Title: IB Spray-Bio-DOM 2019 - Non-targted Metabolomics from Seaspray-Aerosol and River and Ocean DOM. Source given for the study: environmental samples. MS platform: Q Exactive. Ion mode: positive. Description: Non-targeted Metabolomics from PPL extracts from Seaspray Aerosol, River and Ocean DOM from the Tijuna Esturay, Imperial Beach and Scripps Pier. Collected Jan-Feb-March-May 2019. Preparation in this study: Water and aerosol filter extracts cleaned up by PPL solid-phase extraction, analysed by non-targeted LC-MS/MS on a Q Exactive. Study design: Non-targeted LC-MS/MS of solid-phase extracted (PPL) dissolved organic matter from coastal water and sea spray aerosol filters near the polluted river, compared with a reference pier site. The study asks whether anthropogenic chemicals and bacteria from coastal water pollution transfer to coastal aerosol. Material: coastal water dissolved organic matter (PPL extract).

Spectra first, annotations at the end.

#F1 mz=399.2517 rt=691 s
381.3159 7
299.1624 42 C12H28O6P+
199.0732 100 C6H16O5P+
161.0962 5
147.1170 5
143.0106 16 C2H8O5P+
135.1168 5
133.1016 5
124.9998 6 C2H6O4P+
121.1012 6
109.1014 8
107.0854 6
101.0962 38 C6H13O+
98.9843 18 H4O4P+
95.0857 10
93.0699 5
83.0858 33 C6H11+
81.0701 7
#F2 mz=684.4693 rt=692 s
603.3901 100 C35H55O8+ (loss of C2H11NO2)
571.3636 29 C34H51O7+
553.3543 12 C34H49O6+
433.2957 20 C26H41O5+
415.2849 24
347.2226 21 C21H31O4+
279.1960 20 C17H27O3+
207.1382 21 C13H19O2+
179.1070 20 C11H15O2+
163.0756 19 C10H11O2+
149.0963 12 C10H13O+
139.1120 13 C9H15O+
137.0963 73 C9H13O+
125.0963 17 C8H13O+
123.0806 16 C8H11O+
121.0650 44 C8H9O+
119.0857 14 C9H11+
107.0857 12 C8H11+
#F3 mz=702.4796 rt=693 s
631.4218 31 C37H59O8+ (loss of H9NO3)
461.3267 67
443.3165 18
421.2954 18 C25H41O5+
319.2273 19 C20H31O3+
279.1960 26 C17H27O3+
261.1853 25 C17H25O2+
189.1276 16 C13H17O+
167.1069 14 C10H15O2+
161.0963 13 C11H13O+
149.0963 40 C10H13O+
137.0963 12 C9H13O+
125.0963 100 C8H13O+
125.0600 27 C7H9O2+
123.0805 12 C8H11O+
109.1014 13 C8H13+
107.0857 40 C8H11+
97.0650 14 C6H9O+
#F4 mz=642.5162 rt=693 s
625.4880 6 C33H69O10+ (loss of NH3)
557.3864 3
415.2530 4
343.3219 3 C21H43O3+
299.2946 5 C19H39O2+
177.1125 18 C8H17O4+
137.0961 3
133.0861 57
125.0963 5
121.0650 3
117.0911 7 C6H13O2+
111.1171 4 C8H15+
107.0857 5
97.1014 7 C7H13+
89.0599 100 C4H9O2+
87.0442 8 C4H7O2+
85.1014 18 C6H13+
83.0857 5 C6H11+
#F5 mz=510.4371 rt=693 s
493.4108 7 C27H57O7+ (loss of NH3)
283.1758 39 C12H27O7+
239.1490 4 C10H23O6+
195.1230 4
177.1125 20
133.0861 61
130.0862 2
121.1015 3
115.1120 3
109.1012 3
107.0857 2
107.0706 3
95.0858 4
93.0702 2
89.0599 100
87.0441 3
85.1014 13 C6H13+
81.0701 3
#F6 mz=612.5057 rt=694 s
447.3475 4
287.2584 7 C17H35O3+
251.1856 4
233.1751 12 C12H25O4+
229.2168 21 C14H29O2+
175.1333 19 C9H19O3+
171.1746 18 C11H23O+
159.1382 5 C9H19O2+
153.1640 4 C11H21+
119.1070 4 C6H15O2+
117.0912 100 C6H13O2+
115.0756 8 C6H11O2+
113.1327 33 C8H17+
111.1170 11 C8H15+
101.0963 19 C6H13O+
99.0806 5 C6H11O+
97.1014 19 C7H13+
83.0858 11 C6H11+
#F7 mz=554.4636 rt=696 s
537.4382 11 C29H61O8+ (loss of NH3)
327.2022 10 C14H31O8+
299.2943 4 C19H39O2+
177.1126 19
137.0963 7 C9H13O+
133.0861 61
119.0857 6 C9H11+
117.0912 6 C6H13O2+
111.1167 5 C8H15+
109.1013 7 C8H13+
107.0855 5 C8H11+
97.1015 8 C7H13+
95.0857 11 C7H11+
89.0599 100
87.0444 4 C4H7O2+
85.1014 21 C6H13+
83.0858 7 C6H11+
81.0702 8 C6H9+
#F8 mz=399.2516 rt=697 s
367.2646 3
299.1623 39 C12H28O6P+
199.0733 100 C6H16O5P+
159.1173 3
147.1174 3
143.0107 15 C2H8O5P+
142.1229 3
133.1015 3
125.0002 6 C2H6O4P+
121.1014 3
109.1012 4
107.0857 3
101.0963 34 C6H13O+
98.9843 15 H4O4P+
95.0858 7
93.0700 3
83.0858 25 C6H11+
81.0701 4
#F9 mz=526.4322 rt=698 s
509.4059 6 C27H57O8+ (loss of NH3)
327.2021 25 C14H31O8+
283.1759 4 C12H27O7+
239.1496 4 C10H23O6+
177.1126 18
135.1170 4
133.0862 65
129.0549 6 C6H9O3+
121.1014 4 C9H13+
109.1013 5 C8H13+
107.0859 5 C8H11+
97.1016 4 C7H13+
95.0857 7 C7H11+
93.0703 4 C7H9+
89.0599 100
87.0443 4
85.1014 16 C6H13+
81.0701 6 C6H9+
#F10 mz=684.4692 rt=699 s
603.3907 100 C35H55O8+ (loss of C2H11NO2)
461.3266 49 C28H45O5+
415.2839 34
279.1966 37 C17H27O3+
207.1391 35 C13H19O2+
167.1070 40 C10H15O2+
145.1225 52 C8H17O2+
139.1118 33 C9H15O+
137.0964 85 C9H13O+
125.0963 76 C8H13O+
125.0602 34 C7H9O2+
123.0804 35 C8H11O+
121.1015 35 C9H13+
121.0651 63 C8H9O+
109.1014 32 C8H13+
107.0857 46 C8H11+
95.0857 41 C7H11+
81.0702 35 C6H9+
#F11 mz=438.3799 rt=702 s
421.3511 18
239.1494 53 C10H23O6+
195.1226 5 C8H19O5+
177.1127 14
157.0865 5 C8H13O3+
147.1169 7 C11H15+
133.0862 70
123.1169 5 C9H15+
121.1012 7 C9H13+
119.0858 7 C9H11+
109.1014 10 C8H13+
107.0857 10 C8H11+
97.1016 8 C7H13+
95.0858 14 C7H11+
93.0701 6 C7H9+
89.0599 100
85.1014 16 C6H13+
81.0701 10 C6H9+
#F12 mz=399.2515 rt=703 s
381.3161 3
299.1624 36 C12H28O6P+
243.0997 3 C8H20O6P+
199.0733 100 C6H16O5P+
147.1173 2
146.9332 3
143.0107 17 C2H8O5P+
142.1227 3
135.1166 2
133.1013 2
125.0002 6 C2H6O4P+
109.1015 4
107.0858 2
101.0963 37 C6H13O+
98.9843 16 H4O4P+
95.0858 5
83.0858 26 C6H11+
81.0702 4
#F13 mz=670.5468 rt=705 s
233.1753 10 C12H25O4+
229.2160 20 C14H29O2+
175.1333 19 C9H19O3+
171.1749 23 C11H23O+
121.1015 9 C9H13+
117.0912 100 C6H13O2+
115.0756 10 C6H11O2+
113.1327 34 C8H17+
111.1172 13 C8H15+
109.1013 12 C8H13+
107.0857 13 C8H11+
101.0962 18 C6H13O+
97.1014 23 C7H13+
95.0856 17 C7H11+
93.0701 10 C7H9+
89.0600 16
83.0858 17 C6H11+
81.0703 10 C6H9+
#F14 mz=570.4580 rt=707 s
553.4308 5 C29H61O9+ (loss of NH3)
552.5366 13
371.2283 16 C16H35O9+
284.2957 6 C18H38NO+
177.1127 21 C8H17O4+
159.1171 5 C12H15+
135.1169 5 C10H15+
133.0861 69
121.1015 7 C9H13+
119.0859 5 C9H11+
109.1014 7 C8H13+
107.0859 5 C8H11+
95.0859 11 C7H11+
93.0699 6 C7H9+
89.0599 100 C4H9O2+
87.0443 6 C4H7O2+
85.1014 15 C6H13+
81.0702 11 C6H9+
#F15 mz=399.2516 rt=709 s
381.3171 8
299.1624 39 C12H28O6P+
243.0992 4 C8H20O6P+
199.0733 100 C6H16O5P+
191.1069 13
175.1121 5
173.0964 8
143.0106 18 C2H8O5P+
142.1230 3
125.0002 6 C2H6O4P+
119.0861 2
109.1013 3
105.0700 3
101.0963 38 C6H13O+
98.9843 18 H4O4P+
95.0856 5
83.0858 30 C6H11+
81.0702 4
#F16 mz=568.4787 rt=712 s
551.4531 11 C30H63O8+ (loss of NH3)
344.2814 6
327.2012 8 C14H31O8+
326.2697 13
313.3109 6
177.1125 18
133.0862 58
117.0912 6 C6H13O2+
111.1171 6 C8H15+
109.1014 5 C8H13+
97.1013 10 C7H13+
95.0857 7 C7H11+
90.0552 33
89.0599 100
87.0443 6 C4H7O2+
85.1014 22 C6H13+
83.0859 8 C6H11+
81.0702 7 C6H9+
#F17 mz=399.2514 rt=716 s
299.1627 44 C12H28O6P+
243.1012 4
199.0734 100 C6H16O5P+
143.0107 19 C2H8O5P+
142.1231 4
125.0001 7 C2H6O4P+
109.1014 2
101.0964 43 C6H13O+
98.9845 18 H4O4P+
95.0858 3
83.0859 30 C6H11+
81.0702 3
#F18 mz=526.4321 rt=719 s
509.4049 11 C27H57O8+ (loss of NH3)
327.2019 18 C14H31O8+
283.1750 4
239.1495 4
177.1127 18
161.1333 4
135.1172 4
133.0862 61
121.1015 4 C9H13+
109.1015 8 C8H13+
107.0858 7 C8H11+
99.0808 4
95.0858 9 C7H11+
93.0701 4 C7H9+
89.0600 100
85.1014 13 C6H13+
83.0858 6 C6H11+
81.0702 7 C6H9+
#F19 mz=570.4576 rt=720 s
553.4334 7 C29H61O9+ (loss of NH3)
552.5362 53
534.5253 13
371.2288 10 C16H35O9+
298.3120 9 C19H40NO+
284.2954 20 C18H38NO+
280.2999 7 C19H38N+
266.2846 13 C18H36N+
177.1125 19 C8H17O4+
133.0862 59
121.1013 7 C9H13+
109.1013 9 C8H13+
97.1016 8 C7H13+
95.0858 15 C7H11+
89.0600 100 C4H9O2+
85.1015 18 C6H13+
83.0859 10 C6H11+
81.0702 15 C6H9+
#F20 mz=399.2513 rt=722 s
299.1626 38 C12H28O6P+ (piece *OP(=O)(OCCOCCCC)OCCOCCCC)
243.1002 3 C8H20O6P+
225.0901 3
199.0734 100 C6H16O5P+
143.0107 17 C2H8O5P+
142.1228 3
125.0002 5 C2H6O4P+
101.0963 40 C6H13O+ (piece *CCOCCCC)
98.9845 20 H4O4P+
95.0857 2
83.0859 29 C6H11+

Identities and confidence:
F1 (399.2517): C18H39O7P, [M+H]+: Tri(butoxyethyl)phosphate or an isomer (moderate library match). CCCCOCCOP(=O)(OCCOCCCC)OCCOCCCC
F2 (684.4693): Likely formula C37H62O10 ([M+NH4]+, ion C37H66NO10+).
F3 (702.4796): Likely formula C37H64O11 ([M+NH4]+, ion C37H68NO11+). Likely class: Fatty Acyls.
Chance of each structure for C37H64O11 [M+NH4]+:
  CCC1(C2OC(C3OC(O)(CO)C(C)CC3C)CC2C)CCC(C2(C)CCC3(CC(O)C(C)C(C(C)C(OC)C(C)C(=O)OC)O3)O2)O1, p=12%
  CCC1(C2OC(C3OC(CO)(OC)C(C)CC3C)CC2C)CCC(C2(C)CCC3(CC(O)C(C)C(C(C)C(OC)C(C)C(=O)O)O3)O2)O1, p=4%
  CCC1(C2CCC(CC)(C3OC(C4OC(O)(CO)C(C)CC4C)CC3C)O2)CCC2(CC(O)C(C)C(C(C)C(OC)C(C)C(=O)O)O2)O1, p=3%
  not listed, p=81%
F4 (642.5162): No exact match. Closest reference: Polidocanol, CCCCCCCCCCCCOCCOCCOCCOCCOCCOCCOCCOCCOCCO ([M+NH4]+ 600.4681), shifted by +42.0470 (+C3H6). So [M+NH4]+ of C33H68O10. Most simply C3H6 more (longer chain), position undetermined. The formula is firmer than the structure.
F5 (510.4371): Likely formula C27H56O7 ([M+NH4]+, ion C27H60NO7+).
Chance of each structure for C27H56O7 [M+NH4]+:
  CCCCCCCCCCCCCCCOCCOCCOCCOCCOCCOCCO, p=50%
  not listed, p=50%
F6 (612.5057): Likely formula C32H66O9 ([M+NH4]+, ion C32H70NO9+).
Chance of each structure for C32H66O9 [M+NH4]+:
  CCCCCCCCOCC(C)OCC(C)OCC(C)OCC(C)OCC(C)OCC(C)OCC(C)OCC(C)O (in silico), p=14%
  not listed, p=86%
F7 (554.4636): Likely formula C29H60O8 ([M+NH4]+, ion C29H64NO8+).
Chance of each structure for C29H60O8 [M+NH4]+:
  CCCCCCCCCCCCCCCOCCOCCOCCOCCOCCOCCOCCO, p=48%
  not listed, p=52%
F8 (399.2516): Tentative: Tri(butoxyethyl)phosphate (C18H39O7P, [M+H]+), CCCCOCCOP(=O)(OCCOCCCC)OCCOCCCC, or a close isomer.
F9 (526.4322): Likely formula C27H56O8 ([M+NH4]+, ion C27H60NO8+).
Chance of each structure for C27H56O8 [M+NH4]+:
  CCCCCCCCCCCCCOCCOCCOCCOCCOCCOCCOCCO, p=19%
  CCCCCCCCCCCC(C)OCCOCCOCCOCCOCCOCCOCCO (in silico), p=10%
  not listed, p=71%
F10 (684.4692): Likely formula C37H62O10 ([M+NH4]+, ion C37H66NO10+).
F11 (438.3799): Likely formula C23H48O6 ([M+NH4]+, ion C23H52NO6+). Likely class: Organooxygen compounds.
Chance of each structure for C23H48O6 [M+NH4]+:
  2-[2-[2-[2-(2-tridecoxyethoxy)ethoxy]ethoxy]ethoxy]ethanol, CCCCCCCCCCCCCOCCOCCOCCOCCOCCO, p=30%
  not listed, p=70%
F12 (399.2515): Formula C18H39O7P, ion [M+H]+. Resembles Tri(butoxyethyl)phosphate (CCCCOCCOP(=O)(OCCOCCCC)OCCOCCCC) but not peak for peak; possibly an isomer.
F13 (670.5468): Likely formula C35H72O10 ([M+NH4]+, ion C35H76NO10+).
Chance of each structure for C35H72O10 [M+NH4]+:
  CCCCCCCCOCC(C)OCC(C)OCC(C)OCC(C)OCC(C)OCC(C)OCC(C)OCC(C)OCC(C)O (in silico), p=13%
  not listed, p=87%
F14 (570.4580): Likely formula C29H60O9 ([M+NH4]+, ion C29H64NO9+).
Chance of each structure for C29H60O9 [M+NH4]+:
  CCCCCCCCCCCCCOCCOCCOCCOCCOCCOCCOCCOCCO, p=30%
  CC(C)CCCCCCCCCCOCCOCCOCCOCCOCCOCCOCCOCCO, p=7%
  not listed, p=63%
F15 (399.2516): C18H39O7P, [M+H]+: Tri(butoxyethyl)phosphate or an isomer (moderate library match). CCCCOCCOP(=O)(OCCOCCCC)OCCOCCCC
F16 (568.4787): Composition C30H66NO8+; not identified further.
F17 (399.2514): C18H39O7P, [M+H]+: Tri(butoxyethyl)phosphate or an isomer (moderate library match). CCCCOCCOP(=O)(OCCOCCCC)OCCOCCCC
F18 (526.4321): Likely formula C27H56O8 ([M+NH4]+, ion C27H60NO8+). Likely class: Organooxygen compounds.
Chance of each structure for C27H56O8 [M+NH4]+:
  CCCCCCCCCCCCCOCCOCCOCCOCCOCCOCCOCCO, p=19%
  CCCCCCCCCCCC(C)OCCOCCOCCOCCOCCOCCOCCO (in silico), p=10%
  not listed, p=71%
F19 (570.4576): Likely formula C29H60O9 ([M+NH4]+, ion C29H64NO9+).
Chance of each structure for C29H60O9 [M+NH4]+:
  CCCCCCCCCCCCCOCCOCCOCCOCCOCCOCCOCCOCCO, p=18%
  CC(C)CCCCCCCCCCOCCOCCOCCOCCOCCOCCOCCOCCO, p=6%
  not listed, p=76%
F20 (399.2513): [M+H]+, C18H39O7P, CCCCOCCOP(=O)(OCCOCCCC)OCCOCCCC, Tri(butoxyethyl)phosphate [level 2]
